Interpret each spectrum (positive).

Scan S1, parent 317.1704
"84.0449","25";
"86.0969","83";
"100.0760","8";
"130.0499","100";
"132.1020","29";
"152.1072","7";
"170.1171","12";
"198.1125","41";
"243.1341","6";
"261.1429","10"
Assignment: Likely formula C14H24N2O6 ([M+H]+, ion C14H25N2O6+). Likely class: Carboxylic acids and derivatives. Retention 4.9 min.
Fragment ions: 84.0449 C4H6NO+; 86.0969 C5H12N+; 100.0760 C5H10NO+; 130.0499 C5H8NO3+; 132.1020 C6H14NO2+; 152.1072 C9H14NO+; 170.1171 C9H16NO2+; 198.1125 C10H16NO3+; 243.1341 C11H19N2O4+ (C3H6O2 lost)

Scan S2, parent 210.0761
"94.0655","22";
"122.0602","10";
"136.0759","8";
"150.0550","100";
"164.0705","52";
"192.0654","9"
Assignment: Composition C10H12NO4+; not identified further. Retention 4.9 min.
Fragment ions: 94.0655 C6H8N+; 122.0602 C7H8NO+ (C3H4O3 lost); 136.0759 C8H10NO+ (C2H2O3 lost); 150.0550 C8H8NO2+ (C2H4O2 lost); 164.0705 C9H10NO2+ (CH2O2 lost); 192.0654 C10H10NO3+ (H2O lost)

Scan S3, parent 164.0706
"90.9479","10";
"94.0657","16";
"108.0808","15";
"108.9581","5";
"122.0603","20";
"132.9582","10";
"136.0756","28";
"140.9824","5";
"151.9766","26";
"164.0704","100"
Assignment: Likely formula C9H9NO2 ([M+H]+, ion C9H10NO2+). Retention 4.9 min.
Fragment ions: 94.0657 C6H8N+ (C3H2O2 lost); 108.0808 C7H10N+ (C2O2 lost); 122.0603 C7H8NO+ (C2H2O lost); 136.0756 C8H10NO+ (CO lost); 164.0704 C9H10NO2+ (precursor)

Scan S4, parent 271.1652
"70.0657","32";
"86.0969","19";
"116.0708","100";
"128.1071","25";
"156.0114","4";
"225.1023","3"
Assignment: Likely formula C13H22N2O4 ([M+H]+, ion C13H23N2O4+). Likely class: Carboxylic acids and derivatives. Retention 5.0 min.
Structure candidates for C13H22N2O4 [M+H]+, most likely first: CC(=O)NC(CC(C)C)C(=O)N1CCCC1C(=O)O 0.10; CCC(C)C(NC(C)=O)C(=O)N1CCCC1C(=O)O (in silico) 0.07; none of these 0.83
Fragment ions: 70.0657 C4H8N+; 86.0969 C5H12N+; 116.0708 C5H10NO2+; 128.1071 C7H14NO+

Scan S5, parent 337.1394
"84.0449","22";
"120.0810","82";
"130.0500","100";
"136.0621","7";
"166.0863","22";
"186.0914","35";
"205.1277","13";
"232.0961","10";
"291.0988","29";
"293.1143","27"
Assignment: Likely formula C16H20N2O6 ([M+H]+, ion C16H21N2O6+). Likely class: Carboxylic acids and derivatives. Retention 5.0 min.
Structure candidates for C16H20N2O6 [M+H]+, most likely first: CC(=O)NC(CCC(=O)NC(Cc1ccccc1)C(=O)O)C(=O)O (in silico) 0.19; none of these 0.81
Fragment ions: 84.0449 C4H6NO+; 120.0810 C8H10N+; 130.0500 C5H8NO3+; 166.0863 C9H12NO2+; 186.0914 C12H12NO+; 291.0988 C14H15N2O5+ (C2H6O lost); 293.1143 C14H17N2O5+ (C2H4O lost)

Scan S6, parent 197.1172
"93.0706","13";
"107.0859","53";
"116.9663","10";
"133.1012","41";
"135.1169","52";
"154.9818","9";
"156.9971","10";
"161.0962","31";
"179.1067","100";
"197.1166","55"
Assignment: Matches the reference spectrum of Loliolide. Formula C11H16O3, ion [M+H]+, structure CC1(C)CC(O)CC2(C)OC(=O)C=C12. Retention 5.1 min.
Fragment ions: 93.0706 C7H9+; 107.0859 C8H11+ (C3H6O3 lost); 133.1012 C10H13+ (CH2O2 + H2O lost); 135.1169 C10H15+ (CH2O3 lost); 161.0962 C11H13O+ (2 H2O lost); 179.1067 C11H15O2+ (H2O lost); 197.1166 C11H17O3+ (precursor)

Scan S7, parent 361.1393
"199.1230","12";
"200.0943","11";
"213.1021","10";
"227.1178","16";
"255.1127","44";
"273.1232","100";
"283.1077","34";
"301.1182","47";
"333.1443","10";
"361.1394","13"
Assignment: Likely formula C18H20N2O6 ([M+H]+, ion C18H21N2O6+). Retention 5.1 min.
Structure candidates for C18H20N2O6 [M+H]+, most likely first: CC1=C(CCC(=O)O)C(=Cc2[nH]c(C=O)c(C)c2CCC(=O)O)NC1=O (in silico) 0.09; Cc1c(-c2[nH]c(C=O)c(CCC(=O)O)c2C)[nH]c(C=O)c1CCC(=O)O (in silico) 0.03; Cc1c(C=O)[nH]c(-c2[nH]c(C=O)c(C)c2CCC(=O)O)c1CCC(=O)O (in silico) 0.03; none of these 0.85
Fragment ions: 199.1230 C13H15N2+; 200.0943 C12H12N2O+•; 213.1021 C13H13N2O+; 227.1178 C14H15N2O+; 255.1127 C15H15N2O2+; 273.1232 C15H17N2O3+ (C3H4O3 lost); 283.1077 C16H15N2O3+ (C2H6O3 lost); 301.1182 C16H17N2O4+ (C2H4O2 lost); 333.1443 C17H21N2O5+ (CO lost); 361.1394 C18H21N2O6+ (precursor)

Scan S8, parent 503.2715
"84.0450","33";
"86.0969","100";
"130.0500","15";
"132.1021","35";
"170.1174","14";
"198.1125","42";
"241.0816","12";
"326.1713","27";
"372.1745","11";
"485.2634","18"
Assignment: Likely formula C22H38N4O9 ([M+H]+, ion C22H39N4O9+). Likely class: Carboxylic acids and derivatives. Retention 5.1 min.
Fragment ions: 84.0450 C4H6NO+; 86.0969 C5H12N+; 130.0500 C5H8NO3+; 132.1021 C6H14NO2+; 170.1174 C9H16NO2+; 198.1125 C10H16NO3+; 241.0816 C10H13N2O5+; 326.1713 C15H24N3O5+

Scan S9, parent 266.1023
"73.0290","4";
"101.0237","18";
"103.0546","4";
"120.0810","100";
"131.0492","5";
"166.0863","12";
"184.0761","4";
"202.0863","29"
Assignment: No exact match. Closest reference: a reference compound, CCC(=O)NC(Cc1ccccc1)C(=O)O ([M+H]+ 222.1125), shifted by +43.9898 (+CO2). Likely C13H15NO5, observed as [M+H]+. Probably a carboxyl group added; the site is not known. Treat the relationship as a lead only. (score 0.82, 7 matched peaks). Retention 5.2 min.
Fragment ions: 101.0237 C4H5O3+; 103.0546 C8H7+; 120.0810 C8H10N+; 131.0492 C9H7O+; 166.0863 C9H12NO2+

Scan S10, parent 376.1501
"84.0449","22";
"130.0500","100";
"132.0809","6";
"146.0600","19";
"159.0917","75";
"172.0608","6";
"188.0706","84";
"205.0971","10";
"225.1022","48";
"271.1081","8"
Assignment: Likely formula C18H21N3O6 ([M+H]+, ion C18H22N3O6+). Likely class: Carboxylic acids and derivatives. Retention 5.5 min.
Structure candidates for C18H21N3O6 [M+H]+, most likely first: CC(=O)NC(CCC(=O)NC(Cc1c[nH]c2ccccc12)C(=O)O)C(=O)O (in silico) 0.22; none of these 0.78
Fragment ions: 84.0449 C4H6NO+; 130.0500 C5H8NO3+; 132.0809 C9H10N+; 146.0600 C9H8NO+; 159.0917 C10H11N2+; 172.0608 C7H10NO4+; 188.0706 C11H10NO2+; 205.0971 C11H13N2O2+; 225.1022 C14H13N2O+; 271.1081 C15H15N2O3+

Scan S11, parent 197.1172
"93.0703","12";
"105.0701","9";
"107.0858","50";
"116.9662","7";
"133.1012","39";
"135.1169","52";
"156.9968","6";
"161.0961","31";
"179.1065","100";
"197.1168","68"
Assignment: [M+H]+, C11H16O3, CC1(C)CC(O)CC2(C)OC(=O)C=C12, Loliolide [level 2] Stereochemistry is not determined. Retention 5.5 min.
Fragment ions: 93.0703 C7H9+; 105.0701 C8H9+ (C3H8O3 lost); 107.0858 C8H11+ (C3H6O3 lost); 133.1012 C10H13+ (CH2O2 + H2O lost); 135.1169 C10H15+ (CH2O3 lost); 161.0961 C11H13O+ (2 H2O lost); 179.1065 C11H15O2+ (H2O lost); 197.1168 C11H17O3+ (precursor)

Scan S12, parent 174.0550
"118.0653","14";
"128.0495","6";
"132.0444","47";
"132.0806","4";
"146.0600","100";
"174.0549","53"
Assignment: Composition C10H8NO2+; not identified further. Retention 5.6 min.
Fragment ions: 118.0653 C8H8N+ (C2O2 lost); 128.0495 C9H6N+ (CH2O2 lost); 132.0444 C8H6NO+ (C2H2O lost); 146.0600 C9H8NO+ (CO lost); 174.0549 C10H8NO2+ (precursor)

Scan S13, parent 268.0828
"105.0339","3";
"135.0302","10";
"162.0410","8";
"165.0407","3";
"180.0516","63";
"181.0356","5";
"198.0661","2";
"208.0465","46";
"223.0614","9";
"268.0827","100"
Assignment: Likely formula C13H9N5O2 ([M+H]+, ion C13H10N5O2+). Likely class: Organooxygen compounds. Retention 5.6 min.
Structure candidates for C13H9N5O2 [M+H]+, most likely first: Nc1nc(=O)c2nc(C(=O)c3ccccc3)cnc2[nH]1 (in silico) 0.14; Nc1nc2nc(C(=O)c3ccccc3)cnc2c(=O)[nH]1 (in silico) 0.08; none of these 0.78
Fragment ions: 105.0339 C7H5O+; 135.0302 C5H3N4O+; 162.0410 C6H4N5O+; 165.0407 C6H5N4O2+; 180.0516 C6H6N5O2+ (C7H4 lost); 223.0614 C12H7N4O+ (CH3NO lost); 268.0827 C13H10N5O2+ (precursor)

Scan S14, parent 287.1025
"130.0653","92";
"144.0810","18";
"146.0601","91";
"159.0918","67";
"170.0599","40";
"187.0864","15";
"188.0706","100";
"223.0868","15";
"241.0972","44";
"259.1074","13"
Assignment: 2-(3-carboxypropanoylamino)-3-indol-3-ylpropanoic acid, O=C(O)CCC(=O)NC(Cc1c[nH]c2ccccc12)C(=O)O or a close isomer (C15H16N2O5, [M+H-H2O]+). Likely class: Carboxylic acids and derivatives. Retention 5.6 min.
Structure candidates for C15H16N2O5 [M+H-H2O]+, most likely first: 2-(3-carboxypropanoylamino)-3-indol-3-ylpropanoic acid, O=C(O)CCC(=O)NC(Cc1c[nH]c2ccccc12)C(=O)O 0.41; none of these 0.59
Fragment ions: 130.0653 C9H8N+; 144.0810 C10H10N+; 146.0601 C9H8NO+; 159.0918 C10H11N2+; 170.0599 C11H8NO+; 187.0864 C11H11N2O+; 188.0706 C11H10NO2+ (C4H5NO2 lost); 223.0868 C14H11N2O+ (CH2O2 + H2O lost); 241.0972 C14H13N2O2+ (CH2O2 lost); 259.1074 C14H15N2O3+ (CO lost)

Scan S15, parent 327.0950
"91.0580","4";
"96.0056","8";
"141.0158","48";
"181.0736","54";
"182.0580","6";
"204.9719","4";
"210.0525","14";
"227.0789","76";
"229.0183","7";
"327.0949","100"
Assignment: C15H16N2O5, seen as [M+Na]+. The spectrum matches 2-(3-carboxypropanoylamino)-3-indol-3-ylpropanoic acid, [nH]1cc(CC(NC(=O)CCC(=O)O)C(=O)O)c2ccccc12 (MSI level 2). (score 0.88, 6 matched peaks). Retention 5.6 min.
Fragment ions: 96.0056 C2H3NNaO2+; 141.0158 C4H6NaO4+; 181.0736 C10H10N2Na+; 182.0580 C10H9NNaO+; 210.0525 C11H9NNaO2+; 227.0789 C11H12N2NaO2+; 327.0949 C15H16N2NaO5+ (precursor)

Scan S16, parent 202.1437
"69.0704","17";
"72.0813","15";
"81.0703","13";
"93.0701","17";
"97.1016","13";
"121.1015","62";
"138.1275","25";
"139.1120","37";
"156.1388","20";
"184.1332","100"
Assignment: Composition C10H20NO3+; not identified further. Likely class: Fatty Acyls. Retention 5.6 min.
Fragment ions: 69.0704 C5H9+; 72.0813 C4H10N+; 81.0703 C6H9+; 93.0701 C7H9+; 97.1016 C7H13+; 121.1015 C9H13+ (CH7NO3 lost); 138.1275 C9H16N+ (CH2O2 + H2O lost); 139.1120 C9H15O+ (CH5NO2 lost); 156.1388 C9H18NO+ (CH2O2 lost); 184.1332 C10H18NO2+ (H2O lost)

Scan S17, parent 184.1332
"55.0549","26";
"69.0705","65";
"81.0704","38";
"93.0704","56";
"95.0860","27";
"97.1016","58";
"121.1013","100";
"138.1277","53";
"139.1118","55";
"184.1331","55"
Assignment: Composition C10H18NO2+; not identified further. May be an in-source fragment of S16. Retention 5.6 min.
Fragment ions: 55.0549 C4H7+; 69.0705 C5H9+; 81.0704 C6H9+; 93.0704 C7H9+ (C3H9NO2 lost); 95.0860 C7H11+ (C3H7NO2 lost); 97.1016 C7H13+ (C3H5NO2 lost); 121.1013 C9H13+ (CH5NO2 lost); 138.1277 C9H16N+ (CH2O2 lost); 139.1118 C9H15O+ (CH3NO lost); 184.1331 C10H18NO2+ (precursor)

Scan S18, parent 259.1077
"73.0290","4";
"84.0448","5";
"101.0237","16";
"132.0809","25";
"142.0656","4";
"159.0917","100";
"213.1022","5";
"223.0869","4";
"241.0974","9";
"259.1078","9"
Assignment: Composition C14H15N2O3+; not identified further. Retention 5.6 min.
Fragment ions: 73.0290 C3H5O2+; 84.0448 C4H6NO+; 101.0237 C4H5O3+; 132.0809 C9H10N+; 142.0656 C10H8N+; 159.0917 C10H11N2+; 213.1022 C13H13N2O+ (CH2O2 lost); 223.0869 C14H11N2O+ (2 H2O lost); 241.0974 C14H13N2O2+ (H2O lost); 259.1078 C14H15N2O3+ (precursor)

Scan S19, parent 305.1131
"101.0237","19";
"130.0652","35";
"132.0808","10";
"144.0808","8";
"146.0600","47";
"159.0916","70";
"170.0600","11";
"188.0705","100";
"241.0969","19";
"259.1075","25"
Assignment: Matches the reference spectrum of 2-(3-carboxypropanoylamino)-3-indol-3-ylpropanoic acid. Formula C15H16N2O5, ion [M+H]+, structure C(c1c[nH]c2ccccc12)C(NC(=O)CCC(=O)O)C(=O)O. Stereochemistry is not determined. Class: Carboxylic acids and derivatives. Retention 5.7 min.
Fragment ions: 101.0237 C4H5O3+ from *C(=O)CCC(=O)O; 130.0652 C9H8N+ indolylmethyl (quinolinium); 132.0808 C9H10N+ from *Cc1c[nH]c2ccccc12; 144.0808 C10H10N+; 146.0600 C9H8NO+; 159.0916 C10H11N2+ tryptophan immonium; 170.0600 C11H8NO+; 188.0705 C11H10NO2+ from *C(Cc1c[nH]c2ccccc12)C(=O)O; 241.0969 C14H13N2O2+ (CH2O2 + H2O lost); 259.1075 C14H15N2O3+ (CH2O2 lost)

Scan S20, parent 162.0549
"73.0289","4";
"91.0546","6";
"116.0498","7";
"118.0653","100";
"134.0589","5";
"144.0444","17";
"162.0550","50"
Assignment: [M+H]+ of Indole-3-carboxylic acid (C9H7NO2); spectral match. O=C(O)c1c[nH]c2ccccc12 Regioisomers cannot be ruled out by MS2. Class: Indoles and derivatives. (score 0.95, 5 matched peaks). Retention 5.9 min.
Fragment ions: 91.0546 C7H7+ (C2HNO2 lost); 116.0498 C8H6N+ (CH2O2 lost); 118.0653 C8H8N+ (CO2 lost); 144.0444 C9H6NO+ (H2O lost); 162.0550 C9H8NO2+ (precursor)

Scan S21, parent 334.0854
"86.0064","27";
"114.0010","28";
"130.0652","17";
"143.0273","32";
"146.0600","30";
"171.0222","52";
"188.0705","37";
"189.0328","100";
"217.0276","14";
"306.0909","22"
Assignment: Likely formula C15H15N3O4S ([M+H]+, ion C15H16N3O4S+). Likely class: Carboxylic acids and derivatives. Retention 5.9 min.
Fragment ions: 86.0064 C3H4NS+; 114.0010 C4H4NOS+; 130.0652 C9H8N+; 143.0273 C5H7N2OS+; 146.0600 C9H8NO+; 188.0705 C11H10NO2+; 189.0328 C6H9N2O3S+; 217.0276 C7H9N2O4S+; 306.0909 C14H16N3O3S+ (CO lost)

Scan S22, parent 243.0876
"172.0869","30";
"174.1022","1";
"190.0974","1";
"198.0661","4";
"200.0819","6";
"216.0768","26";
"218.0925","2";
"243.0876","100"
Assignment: lumichrome, C12H10N4O2, [M+H]+, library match (level 2). SMILES c12cc(C)c(C)cc1nc1c(O)nc(O)nc1n2. Class: Pteridines and derivatives. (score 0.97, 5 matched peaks). Retention 6.0 min.
Fragment ions: 172.0869 C10H10N3+ (C2HNO2 lost); 198.0661 C11H8N3O+ (CH3NO lost); 200.0819 C11H10N3O+ (HNCO lost); 216.0768 C11H10N3O2+ (HCN lost); 243.0876 C12H11N4O2+ (precursor)

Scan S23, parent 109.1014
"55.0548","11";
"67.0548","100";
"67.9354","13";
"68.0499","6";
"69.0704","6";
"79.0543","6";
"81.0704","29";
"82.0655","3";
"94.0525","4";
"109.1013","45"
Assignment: Composition C8H13+; not identified further. Retention 6.1 min.
Fragment ions: 55.0548 C4H7+ (C4H6 lost); 67.0548 C5H7+ (C3H6 lost); 69.0704 C5H9+ (C3H4 lost); 79.0543 C6H7+ (C2H6 lost); 81.0704 C6H9+ (C2H4 lost); 109.1013 C8H13+ (precursor)

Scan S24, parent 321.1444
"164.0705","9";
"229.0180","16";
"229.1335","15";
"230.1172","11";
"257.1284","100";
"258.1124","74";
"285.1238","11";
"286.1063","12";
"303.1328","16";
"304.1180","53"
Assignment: Composition C16H21N2O5+; not identified further. Retention 6.1 min.
Fragment ions: 164.0705 C9H10NO2+; 229.1335 C14H17N2O+ (C2H4O4 lost); 230.1172 C14H16NO2+ (C2H5NO3 lost); 257.1284 C15H17N2O2+ (CH2O2 + H2O lost); 258.1124 C15H16NO3+ (CH5NO2 lost); 285.1238 C16H17N2O3+ (2 H2O lost); 304.1180 C16H18NO5+ (NH3 lost)

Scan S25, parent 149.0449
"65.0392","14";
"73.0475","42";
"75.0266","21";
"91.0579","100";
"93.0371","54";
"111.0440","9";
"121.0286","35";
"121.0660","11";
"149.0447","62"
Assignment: No annotation. Retention 6.1 min.

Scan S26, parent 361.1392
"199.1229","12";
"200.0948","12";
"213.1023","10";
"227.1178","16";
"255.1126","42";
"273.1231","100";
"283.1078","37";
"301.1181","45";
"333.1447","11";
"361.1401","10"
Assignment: Likely formula C18H20N2O6 ([M+H]+, ion C18H21N2O6+). Retention 6.2 min.
Structure candidates for C18H20N2O6 [M+H]+, most likely first: CC1=C(CCC(=O)O)C(=Cc2[nH]c(C=O)c(C)c2CCC(=O)O)NC1=O (in silico) 0.09; Cc1c(-c2[nH]c(C=O)c(CCC(=O)O)c2C)[nH]c(C=O)c1CCC(=O)O (in silico) 0.03; Cc1c(C=O)[nH]c(-c2[nH]c(C=O)c(C)c2CCC(=O)O)c1CCC(=O)O (in silico) 0.03; none of these 0.85
Fragment ions: 199.1229 C13H15N2+; 200.0948 C12H12N2O+•; 213.1023 C13H13N2O+; 227.1178 C14H15N2O+; 255.1126 C15H15N2O2+; 273.1231 C15H17N2O3+ (C3H4O3 lost); 283.1078 C16H15N2O3+ (C2H6O3 lost); 301.1181 C16H17N2O4+ (C2H4O2 lost); 333.1447 C17H21N2O5+ (CO lost); 361.1401 C18H21N2O6+ (precursor)

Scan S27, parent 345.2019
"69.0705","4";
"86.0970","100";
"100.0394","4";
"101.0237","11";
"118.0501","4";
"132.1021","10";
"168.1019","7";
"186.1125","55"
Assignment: Likely formula C16H28N2O6 ([M+H]+, ion C16H29N2O6+). Likely class: Carboxylic acids and derivatives. Retention 6.3 min.
Fragment ions: 86.0970 C5H12N+; 100.0394 C4H6NO2+; 101.0237 C4H5O3+; 132.1021 C6H14NO2+; 168.1019 C9H14NO2+; 186.1125 C9H16NO3+

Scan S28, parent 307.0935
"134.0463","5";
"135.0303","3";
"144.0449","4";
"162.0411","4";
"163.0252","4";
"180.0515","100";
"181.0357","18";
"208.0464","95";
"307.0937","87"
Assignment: No confident match or formula. Retention 6.3 min.

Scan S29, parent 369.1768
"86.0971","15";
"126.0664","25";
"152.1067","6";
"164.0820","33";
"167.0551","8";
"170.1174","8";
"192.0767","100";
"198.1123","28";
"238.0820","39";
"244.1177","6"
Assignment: Likely formula C16H24N4O6 ([M+H]+, ion C16H25N4O6+). Likely class: Carboxylic acids and derivatives. Retention 6.5 min.
Fragment ions: 86.0971 C5H12N+; 126.0664 C5H8N3O+; 152.1067 C9H14NO+; 164.0820 C8H10N3O+; 167.0551 C5H11O6+; 170.1174 C9H16NO2+; 192.0767 C9H10N3O2+; 198.1123 C10H16NO3+; 238.0820 C10H12N3O4+; 244.1177 C11H18NO5+

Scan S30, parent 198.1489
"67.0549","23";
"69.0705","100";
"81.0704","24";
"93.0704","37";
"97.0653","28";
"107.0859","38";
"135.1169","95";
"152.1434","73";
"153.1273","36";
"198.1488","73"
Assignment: Composition C11H20NO2+; not identified further. Retention 6.5 min.
Structure candidates, most likely first: azacyclododecane-2,12-dione, O=C1CCCCCCCCCC(=O)N1 as [M+H]+ 0.07; 11-amino-11-oxoundecanoic acid, NC(=O)CCCCCCCCCC(=O)O as [M+H-H2O]+ (in silico) 0.03; none of these 0.90
Fragment ions: 67.0549 C5H7+; 69.0705 C5H9+; 81.0704 C6H9+; 93.0704 C7H9+; 97.0653 C6H9O+; 107.0859 C8H11+ (C3H9NO2 lost); 135.1169 C10H15+ (CH5NO2 lost); 152.1434 C10H18N+ (CH2O2 lost); 153.1273 C10H17O+ (CH3NO lost); 198.1488 C11H20NO2+ (precursor)

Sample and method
Organism: Synechococcus elongatus
Instrument: Q Exactive HF
Preparation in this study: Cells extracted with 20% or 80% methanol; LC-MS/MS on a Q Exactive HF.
Genotype: wild type
Extract: 20% methanol
Strain: PCC 7942
Study: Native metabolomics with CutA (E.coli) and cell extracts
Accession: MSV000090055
